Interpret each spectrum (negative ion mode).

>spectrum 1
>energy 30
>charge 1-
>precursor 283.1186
83.0501   1000 "C5H7O-"
99.0449   757 "C5H7O2-"
283.1180   534 "C14H19O6- (precursor)"
$$$$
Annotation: Composition C14H19O6-; not identified further. RT = 3.3 min

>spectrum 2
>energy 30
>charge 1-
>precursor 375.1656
59.0138   1000 "C2H3O2-"
87.0090   204 "C3H3O3-"
97.0658   152 "C6H9O-"
314.2707   169
$$$$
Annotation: Composition C17H27O9-; not identified further. RT = 3.3 min

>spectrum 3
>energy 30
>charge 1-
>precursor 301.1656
57.0347   267 "C3H5O-"
59.0137   1000 "C2H3O2-"
87.0087   347 "C3H3O3-"
93.9986   209
124.0419   172
209.8689   176
301.1663   457 "C15H25O6- (precursor)"
$$$$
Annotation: Composition C15H25O6-; not identified further. RT = 3.3 min

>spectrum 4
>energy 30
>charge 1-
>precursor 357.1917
59.0139   1000 "C2H3O2-"
86.0233   89
87.0086   136 "C3H3O3-"
143.0714   131 "C7H11O3-"
178.7832   106
357.1925   200 "C18H29O7- (precursor)"
$$$$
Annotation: Composition C18H29O7-; not identified further. RT = 3.3 min

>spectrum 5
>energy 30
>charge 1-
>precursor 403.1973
57.0347   190 "C3H5O-"
59.0139   1000 "C2H3O2-"
73.0294   172 "C3H5O2-"
87.0095   234 "C3H3O3-"
113.0611   221 "C6H9O2-"
$$$$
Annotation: Composition C19H31O9-; not identified further. RT = 3.3 min

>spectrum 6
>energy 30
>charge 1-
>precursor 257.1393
53.0481   234
59.0139   274 "C2H3O2-"
73.0296   218 "C3H5O2-"
87.0089   521 "C3H3O3-"
111.0812   213 "C7H11O-"
139.0757   280 "C8H11O2-"
153.0923   366 "C9H13O2-"
257.1401   1000 "C13H21O5- (precursor)"
$$$$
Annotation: Composition C13H21O5-; not identified further. RT = 3.3 min

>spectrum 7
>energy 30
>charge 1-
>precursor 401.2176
59.0139   1000 "C2H3O2-"
69.0143   210
109.1027   212 "C8H13-"
163.9069   194
$$$$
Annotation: Composition C20H33O8-; not identified further. RT = 3.3 min

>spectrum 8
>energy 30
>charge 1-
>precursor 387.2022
59.0138   1000 "C2H3O2-"
87.0089   278 "C3H3O3-"
113.0605   178 "C6H9O2-"
387.2040   242 "C19H31O8- (precursor)"
$$$$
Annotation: Composition C19H31O8-; not identified further. RT = 3.3 min

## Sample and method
Acquired on: Thermo Orbitrap ID-X Tribrid
Method: negative mode lipidomics, C18
Run type: pooled QC
Sample: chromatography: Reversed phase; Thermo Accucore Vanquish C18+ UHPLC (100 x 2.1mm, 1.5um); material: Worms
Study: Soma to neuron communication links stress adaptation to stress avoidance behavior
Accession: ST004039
